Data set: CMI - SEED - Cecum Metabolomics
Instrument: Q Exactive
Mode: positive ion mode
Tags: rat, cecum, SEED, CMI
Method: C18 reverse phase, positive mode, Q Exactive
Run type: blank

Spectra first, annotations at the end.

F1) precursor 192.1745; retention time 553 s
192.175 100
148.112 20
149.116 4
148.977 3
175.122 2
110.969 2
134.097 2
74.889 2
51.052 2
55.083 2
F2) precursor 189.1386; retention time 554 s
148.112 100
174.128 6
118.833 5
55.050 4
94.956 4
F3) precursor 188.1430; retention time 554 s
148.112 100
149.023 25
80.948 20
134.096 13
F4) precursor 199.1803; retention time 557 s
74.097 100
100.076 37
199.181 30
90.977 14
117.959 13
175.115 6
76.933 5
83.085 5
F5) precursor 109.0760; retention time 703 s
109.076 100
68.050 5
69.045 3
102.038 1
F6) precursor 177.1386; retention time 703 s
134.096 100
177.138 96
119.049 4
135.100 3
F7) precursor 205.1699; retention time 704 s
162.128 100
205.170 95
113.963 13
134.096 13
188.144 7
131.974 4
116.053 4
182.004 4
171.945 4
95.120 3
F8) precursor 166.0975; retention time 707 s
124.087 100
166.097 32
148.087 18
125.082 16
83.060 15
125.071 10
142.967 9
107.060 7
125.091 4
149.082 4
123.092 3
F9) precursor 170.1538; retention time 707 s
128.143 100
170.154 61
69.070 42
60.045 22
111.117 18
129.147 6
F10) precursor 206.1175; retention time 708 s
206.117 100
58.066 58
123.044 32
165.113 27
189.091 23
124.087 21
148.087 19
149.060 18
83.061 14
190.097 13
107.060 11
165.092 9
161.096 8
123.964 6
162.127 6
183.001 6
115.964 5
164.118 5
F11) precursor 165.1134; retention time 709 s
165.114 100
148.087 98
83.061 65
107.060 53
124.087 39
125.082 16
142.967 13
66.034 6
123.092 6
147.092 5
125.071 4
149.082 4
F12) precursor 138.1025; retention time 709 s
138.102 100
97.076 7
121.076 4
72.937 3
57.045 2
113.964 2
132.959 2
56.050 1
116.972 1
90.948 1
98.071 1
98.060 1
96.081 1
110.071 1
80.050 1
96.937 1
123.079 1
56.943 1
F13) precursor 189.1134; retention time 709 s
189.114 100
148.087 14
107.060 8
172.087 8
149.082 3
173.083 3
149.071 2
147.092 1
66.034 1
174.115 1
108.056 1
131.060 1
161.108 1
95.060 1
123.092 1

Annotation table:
F1 (192.1745): Ion formula C13H22N+; adduct and structure open. Estimated probability 1.00.
Peaks:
  192.175: C13H22N+ precursor
  148.112: C10H14N+ (C3H8 lost)
  134.097: C9H12N+ (C4H10 lost)
F2 (189.1386): Ion formula C12H17N2+; adduct and structure open.
Peaks:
  148.112: C10H14N+ (C2H3N lost)
F3 (188.1430): C13H18N+; most likely C13H17N as [M+H]+. No structure assigned. Estimated probability 0.90.
Peaks:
  148.112: C10H14N+ (C3H4 lost)
  134.096: C9H12N+ (C4H6 lost)
F4 (199.1803): C11H23N2O+; most likely C11H22N2O as [M+H]+. No structure assigned. Class: Organic carbonic acids and derivatives.
Ranked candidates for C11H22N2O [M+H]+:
  3-cyclohexyl-1,1-diethylurea, CCN(CC)C(=O)NC1CCCCC1: 20%
  none of these: 80%
Peaks:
  199.181: C11H23N2O+ precursor
  100.076: C5H10NO+ (C6H13N lost)
  83.085: C6H11+
  74.097: C4H12N+
F5 (109.0760): Ion formula C6H9N2+; adduct and structure open. Estimated probability 1.00.
Peaks:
  109.076: C6H9N2+ precursor
  69.045: C3H5N2+ (C3H4 lost)
  68.050: C4H6N+ (C2H3N lost)
F6 (177.1386): C11H17N2+; most likely C11H16N2 as [M+H]+. No structure assigned.
Ranked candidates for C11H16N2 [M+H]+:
  1-(3-Methylphenyl)piperazine, Cc1cccc(N2CCNCC2)c1: 20%
  1-(4-methylphenyl)piperazine, Cc1ccc(N2CCNCC2)cc1: 5%
  Ortho-Methylphenylpiperazine, Cc1ccccc1N1CCNCC1: 3%
  1-methyl-3-phenylpiperazine, CN1CCNC(c2ccccc2)C1: 3%
  none of these: 69%
Peaks:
  177.138: C11H17N2+ precursor
  134.096: C9H12N+ (C2H5N lost)
F7 (205.1699): C13H21N2+; most likely C13H20N2 as [M+H]+. No structure assigned.
Ranked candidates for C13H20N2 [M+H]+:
  1-(3,5-dimethylphenyl)-1,4-diazepane, Cc1cc(C)cc(N2CCCNCC2)c1: 9%
  1-(2,6-dimethylphenyl)-1,4-diazepane, Cc1cccc(C)c1N1CCCNCC1: 5%
  1-(3,4-dimethylphenyl)-1,4-diazepane, Cc1ccc(N2CCCNCC2)cc1C: 5%
  none of these: 81%
Peaks:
  205.170: C13H21N2+ precursor
  188.144: C13H18N+ (NH3 lost)
  162.128: C11H16N+ (C2H5N lost)
  134.096: C9H12N+ (C4H9N lost)
F8 (166.0975): C8H12N3O+; most likely C8H11N3O as [M+H]+. No structure assigned.
Peaks:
  166.097: C8H12N3O+ precursor
  148.087: C8H10N3+ (H2O lost)
  125.071: C6H9N2O+ (C2H3N lost)
  124.087: C6H10N3+ (C2H2O lost)
  107.060: C6H7N2+ (C2H5NO lost)
  83.060: C4H7N2+ (C4H5NO lost)
F9 (170.1538): Ion formula C10H20NO+; adduct and structure open. Estimated probability 1.00.
Peaks:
  170.154: C10H20NO+ precursor
  128.143: C8H18N+ (C2H2O lost)
  111.117: C8H15+ (C2H5NO lost)
  69.070: C5H9+
  60.045: C2H6NO+
F10 (206.1175): Ion formula C12H16NO2+; adduct and structure open. Estimated probability 0.99.
Peaks:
  206.117: C12H16NO2+ precursor
  189.091: C12H13O2+ (NH3 lost)
  165.092: C10H13O2+ (C2H3N lost)
  162.127: C11H16N+ (CO2 lost)
  161.096: C11H13O+ (CH3NO lost)
  149.060: C9H9O2+ (C3H7N lost)
  123.044: C7H7O2+ (C5H9N lost)
  58.066: C3H8N+
F11 (165.1134): Ion formula C8H13N4+; adduct and structure open. Estimated probability 1.00.
Peaks:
  165.114: C8H13N4+ precursor
  149.082: C7H9N4+ (CH4 lost)
  148.087: C8H10N3+ (NH3 lost)
  125.082: C5H9N4+ (C3H4 lost)
  124.087: C6H10N3+ (C2H3N lost)
  123.092: C7H11N2+ (CH2N2 lost)
  107.060: C6H7N2+ (C2H6N2 lost)
  83.061: C4H7N2+ (C4H6N2 lost)
  66.034: C4H4N+ (C4H9N3 lost)
F12 (138.1025): Ion formula C7H12N3+; adduct and structure open. Estimated probability 0.99.
Peaks:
  138.102: C7H12N3+ precursor
  121.076: C7H9N2+ (NH3 lost)
  110.071: C5H8N3+ (C2H4 lost)
  98.071: C4H8N3+ (C3H4 lost)
  97.076: C5H9N2+ (C2H3N lost)
  96.081: C6H10N+ (CH2N2 lost)
  80.050: C5H6N+ (C2H6N2 lost)
  57.045: C2H5N2+ (C5H7N lost)
  56.050: C3H6N+ (C4H6N2 lost)
F13 (189.1134): Ion formula C10H13N4+; adduct and structure open. Estimated probability 1.00.
Peaks:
  189.114: C10H13N4+ precursor
  173.083: C9H9N4+ (CH4 lost)
  172.087: C10H10N3+ (NH3 lost)
  149.082: C7H9N4+ (C3H4 lost)
  148.087: C8H10N3+ (C2H3N lost)
  147.092: C9H11N2+ (CH2N2 lost)
  131.060: C8H7N2+ (C2H6N2 lost)
  108.056: C5H6N3+ (C5H7N lost)
  107.060: C6H7N2+ (C4H6N2 lost)
  66.034: C4H4N+
